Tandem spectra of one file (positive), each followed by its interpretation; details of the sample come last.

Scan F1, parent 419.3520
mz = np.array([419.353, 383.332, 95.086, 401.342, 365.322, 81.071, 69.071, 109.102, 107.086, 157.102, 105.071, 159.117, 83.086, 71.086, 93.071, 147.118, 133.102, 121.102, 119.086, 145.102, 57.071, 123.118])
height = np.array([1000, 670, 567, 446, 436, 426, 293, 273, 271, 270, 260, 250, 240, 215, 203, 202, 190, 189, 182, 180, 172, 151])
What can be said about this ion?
Likely formula C27H46O3 ([M+H]+, ion C27H47O3+). RT = 0.1 min.
Ranked candidates for C27H46O3 [M+H]+: cholestan-6-oxo-3,5-diol (LMST01010126), CC(C)CCCC(C)C1CCC2C3CC(=O)C4(O)CC(O)CCC4(C)C3CCC12C 9% | CC(C)CCCC(C)C1CCC2C3CC(O)=C4CC(O)C(O)CC4(C)C3CCC12C 5% | CC(C)CCCC(C)C1CCC2C3=C(O)CC4(O)CC(O)CCC4(C)C3CCC21C 3% | none of these 83%
Fragment ions: 57.071 C4H9+ | 69.071 C5H9+ | 71.086 C5H11+ | 81.071 C6H9+ | 83.086 C6H11+ | 93.071 C7H9+ | 95.086 C7H11+ | 105.071 C8H9+ | 107.086 C8H11+ | 109.102 C8H13+ | 119.086 C9H11+ | 121.102 C9H13+ | 123.118 C9H15+ | 133.102 C10H13+ | 145.102 C11H13+ | 147.118 C11H15+ | 157.102 C12H13+ | 159.117 C12H15+ | 365.322 C27H41+ (loss of 3 H2O) | 383.332 C27H43O+ (loss of 2 H2O) | 401.342 C27H45O2+ (loss of H2O) | 419.353 precursor

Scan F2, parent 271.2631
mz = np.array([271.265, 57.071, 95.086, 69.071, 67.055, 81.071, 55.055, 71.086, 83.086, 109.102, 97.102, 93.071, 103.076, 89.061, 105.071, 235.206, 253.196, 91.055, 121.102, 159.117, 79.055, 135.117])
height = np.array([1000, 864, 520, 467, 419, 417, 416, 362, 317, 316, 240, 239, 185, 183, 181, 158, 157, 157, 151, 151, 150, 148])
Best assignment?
Likely formula C17H34O2 ([M+H]+, ion C17H35O2+). Likely class: Fatty Acyls. RT = 0.1 min.
Fragment ions: 55.055 C4H7+ | 57.071 C4H9+ | 67.055 C5H7+ | 69.071 C5H9+ | 71.086 C5H11+ | 79.055 C6H7+ | 81.071 C6H9+ | 83.086 C6H11+ | 93.071 C7H9+ | 95.086 C7H11+ | 97.102 C7H13+ | 103.076 C5H11O2+ | 109.102 C8H13+ | 121.102 C9H13+ | 135.117 C10H15+ | 271.265 precursor

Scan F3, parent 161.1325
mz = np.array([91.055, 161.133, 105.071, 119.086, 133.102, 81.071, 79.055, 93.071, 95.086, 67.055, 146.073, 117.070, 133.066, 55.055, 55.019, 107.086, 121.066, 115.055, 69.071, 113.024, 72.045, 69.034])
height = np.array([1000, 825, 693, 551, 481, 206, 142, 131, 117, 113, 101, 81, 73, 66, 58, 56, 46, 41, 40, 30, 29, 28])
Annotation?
Ion formula C12H17+; adduct and structure open. RT = 0.2 min.
Fragment ions: 55.055 C4H7+ | 67.055 C5H7+ (loss of C7H10) | 79.055 C6H7+ (loss of C6H10) | 81.071 C6H9+ (loss of C6H8) | 91.055 C7H7+ (loss of C5H10) | 93.071 C7H9+ (loss of C5H8) | 95.086 C7H11+ (loss of C5H6) | 105.071 C8H9+ (loss of C4H8) | 107.086 C8H11+ (loss of C4H6) | 117.070 C9H9+ (loss of C3H8) | 119.086 C9H11+ (loss of C3H6) | 133.102 C10H13+ (loss of C2H4) | 161.133 precursor

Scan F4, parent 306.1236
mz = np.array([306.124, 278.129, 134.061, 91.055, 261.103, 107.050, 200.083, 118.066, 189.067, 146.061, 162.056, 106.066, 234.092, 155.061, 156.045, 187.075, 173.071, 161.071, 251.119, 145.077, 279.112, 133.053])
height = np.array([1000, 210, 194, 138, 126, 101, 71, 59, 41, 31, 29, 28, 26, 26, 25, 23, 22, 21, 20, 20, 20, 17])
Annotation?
Ion formula C18H16N3O2+; adduct and structure open. RT = 2.6 min.
Fragment ions: 91.055 C7H7+ | 106.066 C7H8N+ | 107.050 C7H7O+ | 118.066 C8H8N+ | 134.061 C8H8NO+ | 145.077 C9H9N2+ | 146.061 C9H8NO+ | 155.061 C10H7N2+ | 156.045 C10H6NO+ | 161.071 C9H9N2O+ | 162.056 C9H8NO2+ | 173.071 C10H9N2O+ | 187.075 C10H9N3O+• | 189.067 C10H9N2O2+ | 200.083 C11H10N3O+ | 234.092 C16H12NO+ (loss of C2H4N2O) | 251.119 C16H15N2O+ (loss of C2HNO) | 278.129 C17H16N3O+ (loss of CO) | 306.124 precursor

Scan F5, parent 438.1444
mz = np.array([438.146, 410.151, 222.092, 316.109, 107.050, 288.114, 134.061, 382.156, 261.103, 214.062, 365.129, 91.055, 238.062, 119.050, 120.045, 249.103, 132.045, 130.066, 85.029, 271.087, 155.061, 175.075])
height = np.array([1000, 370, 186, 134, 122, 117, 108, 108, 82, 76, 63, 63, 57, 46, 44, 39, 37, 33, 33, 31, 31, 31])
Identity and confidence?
Likely formula C26H19N3O4 ([M+H]+, ion C26H20N3O4+). RT = 2.8 min.
Ranked candidates for C26H19N3O4 [M+H]+: O=C1C(=Cc2ccc(O)cc2)N=C2C(Cc3cccc(O)c3)=NC(c3ccc(O)cc3)=CN12 (in silico) 6% | O=C1C(=Cc2ccc(O)c(O)c2)N=C2C(Cc3ccccc3)=NC(c3ccc(O)cc3)=CN12 (in silico) 6% | none of these 88%
Fragment ions: 85.029 C4H5O2+ | 91.055 C7H7+ | 107.050 C7H7O+ | 119.050 C8H7O+ | 120.045 C7H6NO+ | 130.066 C9H8N+ | 132.045 C8H6NO+ | 134.061 C8H8NO+ | 155.061 C10H7N2+ | 214.062 C11H8N3O2+ | 222.092 C15H12NO+ | 249.103 C16H13N2O+ | 261.103 C17H13N2O+ | 316.109 C19H14N3O2+ | 410.151 C25H20N3O3+ (loss of CO) | 438.146 precursor

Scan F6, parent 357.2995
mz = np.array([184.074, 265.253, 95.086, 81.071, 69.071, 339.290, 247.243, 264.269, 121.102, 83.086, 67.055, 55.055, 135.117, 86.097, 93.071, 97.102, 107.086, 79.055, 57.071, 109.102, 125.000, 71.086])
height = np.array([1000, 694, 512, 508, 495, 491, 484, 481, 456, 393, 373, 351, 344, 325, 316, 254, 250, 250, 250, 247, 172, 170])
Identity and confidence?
C21H41O4+ fits the precursor and fragments; [M+H]+ of C21H40O4. Structure not assigned. RT = 3.3 min.
Fragment ions: 55.055 C4H7+ | 57.071 C4H9+ | 67.055 C5H7+ | 69.071 C5H9+ | 71.086 C5H11+ | 79.055 C6H7+ | 81.071 C6H9+ | 83.086 C6H11+ | 93.071 C7H9+ | 95.086 C7H11+ | 97.102 C7H13+ | 107.086 C8H11+ | 109.102 C8H13+ | 121.102 C9H13+ | 135.117 C10H15+ | 247.243 C18H31+ | 339.290 C21H39O3+ (loss of H2O)

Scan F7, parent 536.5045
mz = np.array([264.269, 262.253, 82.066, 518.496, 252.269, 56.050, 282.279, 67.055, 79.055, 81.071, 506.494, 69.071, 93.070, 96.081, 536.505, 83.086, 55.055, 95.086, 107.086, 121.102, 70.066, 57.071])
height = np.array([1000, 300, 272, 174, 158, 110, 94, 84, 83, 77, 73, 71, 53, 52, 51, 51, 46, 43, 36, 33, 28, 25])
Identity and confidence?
[M+H]+ of Cer 18:1;O2/16:1, C34H65NO3 (rule-based lipid annotation). Double-bond positions are not determined. RT = 3.9 min.
Fragment ions: 55.055 C4H7+ | 56.050 C3H6N+ | 67.055 C5H7+ | 69.071 C5H9+ | 79.055 C6H7+ | 81.071 C6H9+ | 82.066 C5H8N+ | 83.086 C6H11+ | 93.070 C7H9+ | 95.086 C7H11+ | 96.081 C6H10N+ | 252.269 C17H34N+ | 264.269 C18H34N+ | 506.494 C33H64NO2+ (loss of CH2O) | 518.496 C34H64NO2+ (loss of H2O) | 536.505 precursor

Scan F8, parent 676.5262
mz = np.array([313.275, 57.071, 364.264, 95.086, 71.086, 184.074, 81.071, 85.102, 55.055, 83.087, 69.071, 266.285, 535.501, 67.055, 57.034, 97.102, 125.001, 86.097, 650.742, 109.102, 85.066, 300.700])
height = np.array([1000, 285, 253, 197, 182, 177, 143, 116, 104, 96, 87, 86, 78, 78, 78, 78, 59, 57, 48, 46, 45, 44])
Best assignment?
Ion formula C37H75NO7P+; adduct and structure open. RT = 4.2 min.
Fragment ions: 55.055 C4H7+ | 57.034 C3H5O+ | 57.071 C4H9+ | 67.055 C5H7+ | 69.071 C5H9+ | 71.086 C5H11+ | 81.071 C6H9+ | 83.087 C6H11+ | 85.102 C6H13+ | 86.097 C5H12N+ | 95.086 C7H11+ | 97.102 C7H13+ | 109.102 C8H13+ | 125.001 C2H6O4P+ | 184.074 C5H15NO4P+ | 313.275 C19H37O3+ | 364.264 C18H39NO4P+

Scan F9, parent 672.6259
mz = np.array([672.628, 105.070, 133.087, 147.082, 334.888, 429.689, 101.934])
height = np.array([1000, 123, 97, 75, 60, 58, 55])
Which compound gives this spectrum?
[M+Na]+ of Cer 42:1;O2, C42H83NO3. Another ion of the same compound would help confirm this. RT = 4.6 min.
Fragment ions: 105.070 C8H9+ | 147.082 C10H11O+ | 672.628 precursor

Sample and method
Organism: Mus musculus
Acquired on: Q Exactive Plus
Run details: health: healthy; latitude and longitude as deposited: 35.19 N, 97.44 W; material: lung tissue; treatment: uninfected control; method: C8 reverse phase, positive polarity, ddMS2, Q Exactive Plus; extract: methanol-water then dichloromethane-methanol
Study: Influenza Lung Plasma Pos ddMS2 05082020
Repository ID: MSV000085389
